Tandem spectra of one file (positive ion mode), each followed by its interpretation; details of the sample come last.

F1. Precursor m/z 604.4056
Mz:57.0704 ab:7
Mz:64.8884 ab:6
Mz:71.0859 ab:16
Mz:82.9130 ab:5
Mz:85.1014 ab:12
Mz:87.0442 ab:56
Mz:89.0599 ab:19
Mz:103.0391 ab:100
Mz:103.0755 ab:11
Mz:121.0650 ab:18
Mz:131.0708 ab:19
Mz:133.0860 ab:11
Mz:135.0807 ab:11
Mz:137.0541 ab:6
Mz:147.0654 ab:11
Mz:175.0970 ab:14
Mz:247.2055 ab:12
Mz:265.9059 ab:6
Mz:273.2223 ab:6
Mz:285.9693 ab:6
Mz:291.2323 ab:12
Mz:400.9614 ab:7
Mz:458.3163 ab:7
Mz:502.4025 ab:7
Ion C31H58NO10+, likely [M+NH4]+ of C31H54O10; structure open. Class: Phenol ethers. Observed at 5.8 min.
Assigned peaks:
  57.0704 = C4H9+
  71.0859 = C5H11+
  85.1014 = C6H13+
  87.0442 = C4H7O2+
  89.0599 = C4H9O2+
  103.0391 = C4H7O3+
  103.0755 = C5H11O2+
  121.0650 = C8H9O+
  131.0708 = C6H11O3+
  133.0860 = C6H13O3+
  135.0807 = C9H11O+
  147.0654 = C6H11O4+
  175.0970 = C8H15O4+
  247.2055 = C17H27O+
  273.2223 = C19H29O+
  291.2323 = C19H31O2+
Possible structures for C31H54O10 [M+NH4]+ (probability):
  CCCCCCCCCc1ccc(OCCOCCOCCOCCOCCOCCOCCOCC(=O)O)cc1, p=0.50
  CCC(C)CCC(CC)c1ccc(OCCOCCOCCOCCOCCOCCOCCOCC(=O)O)cc1, p=0.07
  none of these, p=0.43

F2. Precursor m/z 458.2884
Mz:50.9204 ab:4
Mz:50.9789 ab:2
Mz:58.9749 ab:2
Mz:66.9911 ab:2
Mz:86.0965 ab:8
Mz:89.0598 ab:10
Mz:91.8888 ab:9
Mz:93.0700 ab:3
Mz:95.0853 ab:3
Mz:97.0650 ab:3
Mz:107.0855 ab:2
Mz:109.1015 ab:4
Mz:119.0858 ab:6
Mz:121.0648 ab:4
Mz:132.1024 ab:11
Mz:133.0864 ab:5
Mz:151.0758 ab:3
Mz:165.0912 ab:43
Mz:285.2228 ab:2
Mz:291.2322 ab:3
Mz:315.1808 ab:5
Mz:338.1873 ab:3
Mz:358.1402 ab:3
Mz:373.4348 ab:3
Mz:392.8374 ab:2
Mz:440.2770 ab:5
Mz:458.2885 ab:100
Ion C25H41NNaO5+, likely [M+Na]+ of C25H41NO5; structure open. Class: Benzene and substituted derivatives. This ion alone may not settle the call. Observed at 5.9 min.
Assigned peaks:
  86.0965 = C5H12N+
  93.0700 = C7H9+
  95.0853 = C7H11+
  97.0650 = C6H9O+
  107.0855 = C8H11+
  109.1015 = C8H13+
  119.0858 = C9H11+
  121.0648 = C8H9O+
  132.1024 = C6H14NO2+
  151.0758 = C9H11O2+
  165.0912 = C10H13O2+
  285.2228 = C20H29O+
  291.2322 = C19H31O2+
  315.1808 = C17H26NNaO3+•
  440.2770 = C25H39NNaO4+
  458.2885 = C25H41NNaO5+ (precursor)

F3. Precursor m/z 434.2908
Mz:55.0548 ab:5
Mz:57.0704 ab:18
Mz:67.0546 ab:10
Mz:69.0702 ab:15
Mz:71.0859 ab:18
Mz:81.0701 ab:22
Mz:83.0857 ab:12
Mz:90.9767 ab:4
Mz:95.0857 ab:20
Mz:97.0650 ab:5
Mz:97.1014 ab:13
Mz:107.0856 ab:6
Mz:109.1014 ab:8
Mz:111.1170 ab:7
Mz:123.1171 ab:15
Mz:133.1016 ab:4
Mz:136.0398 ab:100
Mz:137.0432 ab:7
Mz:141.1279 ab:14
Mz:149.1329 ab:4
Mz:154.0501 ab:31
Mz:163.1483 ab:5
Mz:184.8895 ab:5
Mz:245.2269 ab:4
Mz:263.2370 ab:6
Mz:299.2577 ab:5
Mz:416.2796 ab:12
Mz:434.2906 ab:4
Ion formula C25H40NO5+; adduct and structure open. Class: Benzene and substituted derivatives. Observed at 6.1 min.
Assigned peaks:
  55.0548 = C4H7+
  57.0704 = C4H9+
  67.0546 = C5H7+
  69.0702 = C5H9+
  71.0859 = C5H11+
  81.0701 = C6H9+
  83.0857 = C6H11+
  95.0857 = C7H11+
  97.0650 = C6H9O+
  97.1014 = C7H13+
  107.0856 = C8H11+
  109.1014 = C8H13+
  111.1170 = C8H15+
  123.1171 = C9H15+
  133.1016 = C10H13+
  136.0398 = C7H6NO2+
  141.1279 = C9H17O+
  154.0501 = C7H8NO3+
  163.1483 = C12H19+
  245.2269 = C18H29+
  263.2370 = C18H31O+
  299.2577 = C18H35O3+
  416.2796 = C25H38NO4+
  434.2906 = C25H40NO5+ (precursor)

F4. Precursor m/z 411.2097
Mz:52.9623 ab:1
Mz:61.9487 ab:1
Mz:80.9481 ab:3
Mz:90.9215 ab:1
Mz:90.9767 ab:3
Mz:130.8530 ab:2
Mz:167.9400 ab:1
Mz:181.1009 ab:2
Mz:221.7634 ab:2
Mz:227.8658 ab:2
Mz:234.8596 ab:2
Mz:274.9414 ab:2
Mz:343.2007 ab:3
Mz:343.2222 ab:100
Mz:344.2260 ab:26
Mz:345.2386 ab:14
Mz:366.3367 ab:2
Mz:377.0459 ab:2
Unknown. Observed at 6.1 min.

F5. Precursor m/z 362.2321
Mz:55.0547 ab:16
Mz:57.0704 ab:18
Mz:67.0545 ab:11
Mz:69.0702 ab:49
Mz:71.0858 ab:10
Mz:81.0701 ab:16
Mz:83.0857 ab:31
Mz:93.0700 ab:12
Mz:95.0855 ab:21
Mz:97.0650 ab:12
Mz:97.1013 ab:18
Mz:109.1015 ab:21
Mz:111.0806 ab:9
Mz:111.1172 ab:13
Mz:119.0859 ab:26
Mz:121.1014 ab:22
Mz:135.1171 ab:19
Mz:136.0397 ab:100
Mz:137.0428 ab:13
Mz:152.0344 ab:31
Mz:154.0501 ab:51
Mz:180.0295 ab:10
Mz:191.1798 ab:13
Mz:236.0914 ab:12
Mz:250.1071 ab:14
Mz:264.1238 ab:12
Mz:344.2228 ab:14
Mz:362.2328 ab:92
Ion formula probably C21H32NO4+. Observed at 5.9 min.
Assigned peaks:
  55.0547 = C4H7+
  57.0704 = C4H9+
  67.0545 = C5H7+
  69.0702 = C5H9+
  71.0858 = C5H11+
  81.0701 = C6H9+
  83.0857 = C6H11+
  93.0700 = C7H9+
  95.0855 = C7H11+
  97.0650 = C6H9O+
  97.1013 = C7H13+
  109.1015 = C8H13+
  111.0806 = C7H11O+
  111.1172 = C8H15+
  119.0859 = C9H11+
  121.1014 = C9H13+
  135.1171 = C10H15+
  136.0397 = C7H6NO2+
  152.0344 = C7H6NO3+
  154.0501 = C7H8NO3+
  180.0295 = C8H6NO4+
  191.1798 = C14H23+
  236.0914 = C12H14NO4+
  250.1071 = C13H16NO4+
  264.1238 = C14H18NO4+
  344.2228 = C21H30NO3+
  362.2328 = C21H32NO4+ (precursor)

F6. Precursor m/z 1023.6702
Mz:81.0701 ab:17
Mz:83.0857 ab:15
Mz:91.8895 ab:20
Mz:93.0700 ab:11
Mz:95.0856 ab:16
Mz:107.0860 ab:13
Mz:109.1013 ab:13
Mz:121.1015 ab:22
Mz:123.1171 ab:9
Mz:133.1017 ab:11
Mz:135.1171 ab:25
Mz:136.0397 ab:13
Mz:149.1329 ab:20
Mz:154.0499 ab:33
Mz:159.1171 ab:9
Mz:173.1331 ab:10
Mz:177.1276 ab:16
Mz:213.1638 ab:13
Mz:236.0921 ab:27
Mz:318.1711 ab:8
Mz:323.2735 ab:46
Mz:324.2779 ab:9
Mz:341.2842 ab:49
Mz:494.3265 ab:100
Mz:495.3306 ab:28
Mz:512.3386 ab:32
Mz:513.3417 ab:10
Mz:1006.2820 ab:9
Ion formula C62H91N2O10+; adduct and structure open. Class: Steroids and steroid derivatives. Observed at 5.8 min.
Assigned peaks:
  81.0701 = C6H9+
  83.0857 = C6H11+
  93.0700 = C7H9+
  95.0856 = C7H11+
  107.0860 = C8H11+
  109.1013 = C8H13+
  121.1015 = C9H13+
  123.1171 = C9H15+
  133.1017 = C10H13+
  135.1171 = C10H15+
  136.0397 = C7H6NO2+
  149.1329 = C11H17+
  154.0499 = C7H8NO3+
  159.1171 = C12H15+
  173.1331 = C13H17+
  177.1276 = C12H17O+
  213.1638 = C16H21+
  236.0921 = C12H14NO4+
  318.1711 = C18H24NO4+
  323.2735 = C24H35+
  341.2842 = C24H37O+
  494.3265 = C31H44NO4+
  512.3386 = C31H46NO5+

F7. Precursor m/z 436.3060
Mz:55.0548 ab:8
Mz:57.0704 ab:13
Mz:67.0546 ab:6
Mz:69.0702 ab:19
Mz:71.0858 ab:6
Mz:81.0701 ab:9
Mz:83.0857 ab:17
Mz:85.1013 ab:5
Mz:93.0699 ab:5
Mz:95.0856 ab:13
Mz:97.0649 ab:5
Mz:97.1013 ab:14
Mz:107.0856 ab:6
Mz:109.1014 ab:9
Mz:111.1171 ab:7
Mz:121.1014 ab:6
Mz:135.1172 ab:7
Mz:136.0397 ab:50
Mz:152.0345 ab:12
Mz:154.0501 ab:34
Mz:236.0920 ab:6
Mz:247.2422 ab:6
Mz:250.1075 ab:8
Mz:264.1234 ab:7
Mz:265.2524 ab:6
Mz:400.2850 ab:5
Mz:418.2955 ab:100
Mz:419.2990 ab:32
Ion formula C25H42NO5+; adduct and structure open. Class: Benzene and substituted derivatives. Observed at 5.9 min.
Assigned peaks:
  55.0548 = C4H7+
  57.0704 = C4H9+
  67.0546 = C5H7+
  69.0702 = C5H9+
  71.0858 = C5H11+
  81.0701 = C6H9+
  83.0857 = C6H11+
  85.1013 = C6H13+
  93.0699 = C7H9+
  95.0856 = C7H11+
  97.0649 = C6H9O+
  97.1013 = C7H13+
  107.0856 = C8H11+
  109.1014 = C8H13+
  111.1171 = C8H15+
  121.1014 = C9H13+
  135.1172 = C10H15+
  136.0397 = C7H6NO2+
  152.0345 = C7H6NO3+
  154.0501 = C7H8NO3+
  236.0920 = C12H14NO4+
  247.2422 = C18H31+
  250.1075 = C13H16NO4+
  264.1234 = C14H18NO4+
  265.2524 = C18H33O+
  400.2850 = C25H38NO3+
  418.2955 = C25H40NO4+

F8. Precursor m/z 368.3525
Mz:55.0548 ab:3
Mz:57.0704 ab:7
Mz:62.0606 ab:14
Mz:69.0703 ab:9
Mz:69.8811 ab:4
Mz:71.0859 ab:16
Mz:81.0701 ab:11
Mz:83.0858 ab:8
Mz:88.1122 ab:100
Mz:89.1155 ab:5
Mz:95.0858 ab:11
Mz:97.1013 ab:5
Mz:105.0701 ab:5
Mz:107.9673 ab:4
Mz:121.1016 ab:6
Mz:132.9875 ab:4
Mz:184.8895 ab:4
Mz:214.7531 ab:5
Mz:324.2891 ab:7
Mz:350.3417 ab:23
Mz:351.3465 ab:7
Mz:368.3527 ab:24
Ion C23H46NO2+, likely [M+H]+ of C23H45NO2; structure open. Observed at 6.1 min.
Assigned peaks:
  57.0704 = C4H9+
  62.0606 = C2H8NO+
  69.0703 = C5H9+
  71.0859 = C5H11+
  81.0701 = C6H9+
  83.0858 = C6H11+
  88.1122 = C5H14N+
  95.0858 = C7H11+
  97.1013 = C7H13+
  105.0701 = C8H9+
  121.1016 = C9H13+
  350.3417 = C23H44NO+
  368.3527 = C23H46NO2+ (precursor)

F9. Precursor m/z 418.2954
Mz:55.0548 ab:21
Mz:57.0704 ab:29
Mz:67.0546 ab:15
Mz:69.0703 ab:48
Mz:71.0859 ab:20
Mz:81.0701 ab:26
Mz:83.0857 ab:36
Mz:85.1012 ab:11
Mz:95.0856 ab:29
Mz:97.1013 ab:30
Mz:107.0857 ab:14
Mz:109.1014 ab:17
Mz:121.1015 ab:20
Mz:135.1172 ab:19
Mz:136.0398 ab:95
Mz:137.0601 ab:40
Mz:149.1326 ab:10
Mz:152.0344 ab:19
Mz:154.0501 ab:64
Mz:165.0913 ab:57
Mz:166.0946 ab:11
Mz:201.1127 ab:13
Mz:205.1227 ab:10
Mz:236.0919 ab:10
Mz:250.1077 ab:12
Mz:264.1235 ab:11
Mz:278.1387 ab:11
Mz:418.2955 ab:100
Ion formula C25H40NO4+; adduct and structure open. Class: Benzene and substituted derivatives. Observed at 5.9 min.
Assigned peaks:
  55.0548 = C4H7+
  57.0704 = C4H9+
  67.0546 = C5H7+
  69.0703 = C5H9+
  71.0859 = C5H11+
  81.0701 = C6H9+
  83.0857 = C6H11+
  85.1012 = C6H13+
  95.0856 = C7H11+
  97.1013 = C7H13+
  107.0857 = C8H11+
  109.1014 = C8H13+
  121.1015 = C9H13+
  135.1172 = C10H15+
  136.0398 = C7H6NO2+
  137.0601 = C8H9O2+
  149.1326 = C11H17+
  152.0344 = C7H6NO3+
  154.0501 = C7H8NO3+
  165.0913 = C10H13O2+
  201.1127 = C10H17O4+
  205.1227 = C13H17O2+
  236.0919 = C12H14NO4+
  250.1077 = C13H16NO4+
  264.1235 = C14H18NO4+
  278.1387 = C15H20NO4+
  418.2955 = C25H40NO4+ (precursor)

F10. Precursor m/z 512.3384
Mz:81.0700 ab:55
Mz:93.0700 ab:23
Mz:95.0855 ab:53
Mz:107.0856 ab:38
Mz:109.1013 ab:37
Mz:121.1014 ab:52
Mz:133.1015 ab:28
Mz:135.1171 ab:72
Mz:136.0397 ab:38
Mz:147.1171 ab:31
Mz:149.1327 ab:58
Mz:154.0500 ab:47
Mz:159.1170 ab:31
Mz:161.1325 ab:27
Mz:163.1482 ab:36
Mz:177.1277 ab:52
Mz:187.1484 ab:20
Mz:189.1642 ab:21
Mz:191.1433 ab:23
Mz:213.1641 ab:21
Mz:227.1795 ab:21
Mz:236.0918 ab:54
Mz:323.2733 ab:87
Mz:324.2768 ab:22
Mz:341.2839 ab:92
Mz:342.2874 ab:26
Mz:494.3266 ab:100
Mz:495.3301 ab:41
Ion formula C31H46NO5+; adduct and structure open. Class: Steroids and steroid derivatives. Observed at 5.8 min.
Assigned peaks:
  81.0700 = C6H9+
  93.0700 = C7H9+
  95.0855 = C7H11+
  107.0856 = C8H11+
  109.1013 = C8H13+
  121.1014 = C9H13+
  133.1015 = C10H13+
  135.1171 = C10H15+
  136.0397 = C7H6NO2+
  147.1171 = C11H15+
  149.1327 = C11H17+
  154.0500 = C7H8NO3+
  159.1170 = C12H15+
  161.1325 = C12H17+
  163.1482 = C12H19+
  177.1277 = C12H17O+
  187.1484 = C14H19+
  189.1642 = C14H21+
  191.1433 = C13H19O+
  213.1641 = C16H21+
  227.1795 = C17H23+
  236.0918 = C12H14NO4+
  323.2733 = C24H35+
  341.2839 = C24H37O+
  494.3266 = C31H44NO4+

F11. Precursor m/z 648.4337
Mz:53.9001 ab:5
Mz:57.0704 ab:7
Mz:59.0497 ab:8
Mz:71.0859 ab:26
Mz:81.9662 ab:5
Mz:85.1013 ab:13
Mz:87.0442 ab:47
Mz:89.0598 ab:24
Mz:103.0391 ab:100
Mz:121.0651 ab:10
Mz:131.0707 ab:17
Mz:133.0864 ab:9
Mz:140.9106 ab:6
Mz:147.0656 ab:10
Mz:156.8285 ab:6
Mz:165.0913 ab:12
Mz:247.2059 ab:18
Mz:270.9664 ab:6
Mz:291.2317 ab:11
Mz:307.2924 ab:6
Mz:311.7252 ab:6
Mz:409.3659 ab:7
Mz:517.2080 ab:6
Ion C33H62NO11+, likely [M+NH4]+ of C33H58O11; structure open. Observed at 5.8 min.
Assigned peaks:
  57.0704 = C4H9+
  59.0497 = C3H7O+
  71.0859 = C5H11+
  85.1013 = C6H13+
  87.0442 = C4H7O2+
  89.0598 = C4H9O2+
  103.0391 = C4H7O3+
  121.0651 = C8H9O+
  131.0707 = C6H11O3+
  133.0864 = C6H13O3+
  147.0656 = C6H11O4+
  165.0913 = C10H13O2+
  247.2059 = C17H27O+
  291.2317 = C19H31O2+
Possible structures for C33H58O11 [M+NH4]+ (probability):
  CCCCCCCCCc1ccc(OCCOCCOCCOCCOCCOCCOCCOCCOCC(=O)O)cc1 (in silico), p=0.11
  CCC(C)CCC(CC)c1ccc(OCCOCCOCCOCCOCCOCCOCCOCCOCC(=O)O)cc1, p=0.05
  none of these, p=0.84

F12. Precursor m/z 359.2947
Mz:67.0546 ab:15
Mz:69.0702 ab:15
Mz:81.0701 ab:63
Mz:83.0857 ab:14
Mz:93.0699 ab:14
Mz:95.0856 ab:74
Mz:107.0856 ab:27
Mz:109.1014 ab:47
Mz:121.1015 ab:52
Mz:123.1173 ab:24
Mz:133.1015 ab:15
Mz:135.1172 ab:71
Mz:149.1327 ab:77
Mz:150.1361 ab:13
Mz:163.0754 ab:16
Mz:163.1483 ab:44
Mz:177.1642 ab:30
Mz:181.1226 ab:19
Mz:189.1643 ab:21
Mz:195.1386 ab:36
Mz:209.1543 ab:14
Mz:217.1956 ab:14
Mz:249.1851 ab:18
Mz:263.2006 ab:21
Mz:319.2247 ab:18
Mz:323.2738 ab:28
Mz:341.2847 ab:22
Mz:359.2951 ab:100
Ion formula C24H39O2+; adduct and structure open. Class: Steroids and steroid derivatives. Observed at 5.8 min.
Assigned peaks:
  67.0546 = C5H7+
  69.0702 = C5H9+
  81.0701 = C6H9+
  83.0857 = C6H11+
  93.0699 = C7H9+
  95.0856 = C7H11+
  107.0856 = C8H11+
  109.1014 = C8H13+
  121.1015 = C9H13+
  123.1173 = C9H15+
  133.1015 = C10H13+
  135.1172 = C10H15+
  149.1327 = C11H17+
  163.0754 = C10H11O2+
  163.1483 = C12H19+
  177.1642 = C13H21+
  181.1226 = C11H17O2+
  189.1643 = C14H21+
  195.1386 = C12H19O2+
  209.1543 = C13H21O2+
  217.1956 = C16H25+
  249.1851 = C16H25O2+
  263.2006 = C17H27O2+
  323.2738 = C24H35+
  341.2847 = C24H37O+
  359.2951 = C24H39O2+ (precursor)

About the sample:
Organism or sample type: Homo sapiens
MS platform: Q Exactive
Preparation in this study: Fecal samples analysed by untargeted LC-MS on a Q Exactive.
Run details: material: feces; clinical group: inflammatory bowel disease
Title: IBD Stool Samples Metabolomics
MassIVE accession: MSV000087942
